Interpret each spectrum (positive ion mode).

{"spectrum": "S1", "precursor_mz": 487.3030, "charge_state": "1+", "msms": {"319.113": [178, "C17H20O4P+"], "375.176": [1000, "C21H28O4P+"], "376.180": 152, "431.240": [215, "C25H36O4P+"]}}
Likely formula C29H43O4P ([M+H]+, ion C29H44O4P+). Estimated probability 0.92. Observed at 18.6 min.
Structure candidates for C29H43O4P [M+H]+, most likely first: CC(C)(C)c1cc2c(c(C(C)(C)C)c1)OP(=O)(O)Oc1c(cc(C(C)(C)C)cc1C(C)(C)C)C2: 53%; CC(C)(C)c1ccc2c(C(C)(C)C)c1Cc1c(C(C)(C)C)ccc(c1C(C)(C)C)OP(=O)(O)O2: 4%; COP1(=O)Oc2c(cc(C(C)(C)C)cc2C(C)(C)C)-c2cc(C(C)(C)C)cc(C(C)(C)C)c2O1: 4%; CC(C)(C)c1cc2c(c(C(C)(C)C)c1)Cc1c(cc(C(C)(C)C)cc1C(C)(C)C)OP(=O)(O)O2: 4%; other: 35%

{"spectrum": "S2", "precursor_mz": 298.2772, "charge_state": "1+", "msms": {"95.087": [255, "C7H11+"], "97.102": [492, "C7H13+"], "107.087": [158, "C8H11+"], "109.103": [274, "C8H13+"], "111.118": [353, "C8H15+"], "123.118": [397, "C9H15+"], "125.134": [163, "C9H17+"], "133.103": [153, "C10H13+"], "141.129": [1000, "C9H17O+"], "147.119": [135, "C11H15+"], "151.114": [140, "C10H15O+"], "161.134": [148, "C12H17+"], "163.150": [129, "C12H19+"], "165.129": 176, "179.145": 148, "193.161": 136, "235.245": [169, "C17H31+"], "245.229": [614, "C18H29+"], "253.256": [883, "C17H33O+"], "263.240": [616, "C18H31O+"], "281.251": [572, "C18H33O2+"], "298.278": [378, "C18H36NO2+ precursor"]}}
Ion formula C18H36NO2+; adduct and structure open. Estimated probability 0.98. Observed at 18.7 min.

{"spectrum": "S3", "precursor_mz": 443.3203, "charge_state": "1+", "msms": {"161.134": [50, "C12H17+"], "163.150": [55, "C12H19+"], "177.166": [72, "C13H21+"], "187.150": [41, "C14H19+"], "189.166": [136, "C14H21+"], "209.156": [62, "C13H21O2+"], "223.172": [47, "C14H23O2+"], "235.172": [167, "C15H23O2+"], "327.236": [99, "C22H31O2+"], "351.309": [53, "C26H39+"], "355.267": [48, "C24H35O2+"], "397.315": [1000, "C27H41O2+"], "425.310": [121, "C28H41O3+"], "443.321": [627, "C28H43O4+ precursor"]}}
Ion formula C28H43O4+; adduct and structure open. Estimated probability 1.00. Observed at 19.6 min.

{"spectrum": "S4", "precursor_mz": 487.3028, "charge_state": "1+", "msms": {"319.113": [157, "C17H20O4P+"], "375.176": [1000, "C21H28O4P+"], "431.239": [195, "C25H36O4P+"]}}
Likely formula C29H43O4P ([M+H]+, ion C29H44O4P+). Estimated probability 0.92. Observed at 19.7 min.
Structure candidates for C29H43O4P [M+H]+, most likely first: CC(C)(C)c1cc2c(c(C(C)(C)C)c1)OP(=O)(O)Oc1c(cc(C(C)(C)C)cc1C(C)(C)C)C2: 53%; CC(C)(C)c1ccc2c(C(C)(C)C)c1Cc1c(C(C)(C)C)ccc(c1C(C)(C)C)OP(=O)(O)O2: 4%; COP1(=O)Oc2c(cc(C(C)(C)C)cc2C(C)(C)C)-c2cc(C(C)(C)C)cc(C(C)(C)C)c2O1: 4%; CC(C)(C)c1cc2c(c(C(C)(C)C)c1)Cc1c(cc(C(C)(C)C)cc1C(C)(C)C)OP(=O)(O)O2: 4%; other: 35%

{"spectrum": "S5", "precursor_mz": 634.4597, "charge_state": "1+", "msms": {"121.066": [185, "C8H9O+"], "131.072": [74, "C6H11O3+"], "133.087": [1000, "C6H13O3+"], "147.082": [115, "C10H11O+"], "149.098": [59, "C10H13O+"], "165.093": [235, "C10H13O2+"], "177.114": [232, "C8H17O4+"], "191.109": [47, "C12H15O2+"], "209.120": [107, "C12H17O3+"], "247.209": [457, "C17H27O+"], "273.225": [66, "C19H29O+"], "291.235": [730, "C19H31O2+"], "335.262": [59, "C21H35O3+"]}}
[M+NH4]+ of C33H60O10: Nonoxynol-9, CCCCCCCCCc1ccc(OCCOCCOCCOCCOCCOCCOCCOCCOCCO)cc1, or an isomer much like it. Estimated probability 1.00. Observed at 20.7 min.
Structure candidates for C33H60O10 [M+NH4]+, most likely first: Nonoxynol-9, CCCCCCCCCc1ccc(OCCOCCOCCOCCOCCOCCOCCOCCOCCO)cc1: 33%; CCC(C)CC(C)(CC)c1ccc(OCCOCCOCCOCCOCCOCCOCCOCCOCCO)cc1: 6%; CCC(C)CCC(CC)c1ccc(OCCOCCOCCOCCOCCOCCOCCOCCOCCO)cc1: 5%; CCCCCCC(C)(C)c1ccc(OCCOCCOCCOCCOCCOCCOCCOCCOCCO)cc1: 4%; other: 52%

{"spectrum": "S6", "precursor_mz": 625.2759, "charge_state": "1+", "msms": {"165.129": [85, "C11H17O+"], "193.124": [961, "C12H17O2+"], "369.187": 39, "377.096": [183, "C11H21O14+"], "433.159": [49, "C15H29O14+"], "569.213": [298, "C23H37O16+"], "625.277": [1000, "C27H45O16+ precursor"]}}
Formula only (level 4): C27H44O16, [M+H]+. Observed at 20.7 min.

{"spectrum": "S7", "precursor_mz": 341.3205, "charge_state": "1+", "msms": {"142.161": [226, "C9H20N+"], "170.156": [182, "C10H20NO+"], "172.172": [177, "C10H22NO+"], "212.167": [739, "C12H22NO2+"], "313.325": [1000, "C19H41N2O+"], "341.320": [55, "C20H41N2O2+ precursor"]}}
Likely formula C20H40N2O2 ([M+H]+, ion C20H41N2O2+). Estimated probability 0.99. Observed at 21.0 min.

{"spectrum": "S8", "precursor_mz": 458.3536, "charge_state": "1+", "msms": {"103.077": [189, "C5H11O2+"], "121.066": [1000, "C8H9O+"], "133.087": 653, "135.082": [50, "C9H11O+"], "147.082": [148, "C10H11O+"], "156.140": [53, "C9H18NO+"], "165.093": [750, "C10H13O2+"], "177.115": 69, "209.120": [152, "C12H17O3+"], "233.192": [45, "C16H25O+"], "247.209": [383, "C17H27O+"], "271.158": [61, "C14H23O5+"], "277.220": 61, "291.235": 297, "315.184": [207, "C16H27O6+"]}}
Ion formula C25H48NO6+; adduct and structure open. Estimated probability 1.00. Observed at 21.1 min.

{"spectrum": "S9", "precursor_mz": 298.2777, "charge_state": "1+", "msms": {"95.087": [248, "C7H11+"], "97.102": [206, "C7H13+"], "109.103": [222, "C8H13+"], "111.118": [116, "C8H15+"], "121.103": [103, "C9H13+"], "123.118": [170, "C9H15+"], "133.103": [102, "C10H13+"], "135.119": [94, "C10H15+"], "137.134": [101, "C10H17+"], "147.118": [101, "C11H15+"], "149.134": [101, "C11H17+"], "151.150": [103, "C11H19+"], "161.134": [112, "C12H17+"], "163.150": [109, "C12H19+"], "165.166": [150, "C12H21+"], "175.150": 94, "179.182": [109, "C13H23+"], "245.229": [718, "C18H29+"], "263.240": [1000, "C18H31O+"], "280.267": [731, "C18H34NO+"], "281.251": [123, "C18H33O2+"], "298.278": [179, "C18H36NO2+ precursor"]}}
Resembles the [M+H]+ spectrum of FA 18:2 (m/z 281.2475); the precursor differs by +H3N. That gives C18H36NO2+. Treat the relationship as a lead only. Observed at 21.2 min.

{"spectrum": "S10", "precursor_mz": 325.2780, "charge_state": "1+", "msms": {"95.087": [831, "C7H11+"], "97.102": [315, "C7H13+"], "109.102": [711, "C8H13+"], "111.118": [213, "C8H15+"], "113.097": [231, "C7H13O+"], "121.103": [211, "C9H13+"], "123.118": [395, "C9H15+"], "127.113": [718, "C8H15O+"], "135.118": [249, "C10H15+"], "137.134": [185, "C10H17+"], "161.134": [361, "C12H17+"], "207.213": [177, "C15H27+"], "217.197": 391, "225.224": [293, "C15H29O+"], "235.208": [258, "C16H27O+"], "253.219": [290, "C16H29O2+"], "261.261": [191, "C19H33+"], "271.228": 284, "289.256": [210, "C20H33O+"], "297.013": 186, "307.267": [1000, "C20H35O2+"], "325.277": [408, "C20H37O3+ precursor"]}}
Ion formula probably C20H37O3+. Estimated probability 0.61. Observed at 21.4 min.

{"spectrum": "S11", "precursor_mz": 283.2669, "charge_state": "1+", "msms": {"95.087": [277, "C7H11+"], "97.102": [111, "C7H13+"], "99.082": [55, "C6H11O+"], "109.102": [296, "C8H13+"], "111.118": [73, "C8H15+"], "113.097": [65, "C7H13O+"], "121.102": [110, "C9H13+"], "123.118": [232, "C9H15+"], "127.113": [71, "C8H15O+"], "135.118": [134, "C10H15+"], "137.134": [190, "C10H17+"], "141.129": [56, "C9H17O+"], "149.134": [118, "C11H17+"], "151.150": [77, "C11H19+"], "163.150": 87, "165.166": [55, "C12H21+"], "177.166": 99, "179.181": [55, "C13H23+"], "191.182": 113, "247.245": [223, "C18H31+"], "265.256": [131, "C18H33O+"], "283.266": [1000, "C18H35O2+ precursor"]}}
Likely formula C18H34O2 ([M+H]+, ion C18H35O2+). Estimated probability 0.92. Observed at 21.7 min.

{"spectrum": "S12", "precursor_mz": 241.2192, "charge_state": "1+", "msms": {"95.087": [139, "C7H11+"], "103.077": [29, "C5H11O2+"], "109.102": [68, "C8H13+"], "149.134": 32, "151.150": [32, "C11H19+"], "169.161": [224, "C11H21O+"], "187.171": [619, "C11H23O2+"], "206.201": 36, "224.212": 29, "241.219": [1000, "C15H29O2+ precursor"]}}
Ion formula C15H29O2+; adduct and structure open. Estimated probability 0.99. Observed at 21.8 min.

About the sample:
Organism or sample type: Mus musculus
MS platform: LTQ Orbitrap Velos
Preparation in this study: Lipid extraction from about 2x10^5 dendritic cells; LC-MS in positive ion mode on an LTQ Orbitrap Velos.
Run details: time: 24 h; treatment: mock inoculum; method: lipidomics, positive mode, LTQ Orbitrap Velos; material: dendritic cells
Data set: Mouse dendritic cell lipidome response to wild-type West Nile virus (WNV-NY)
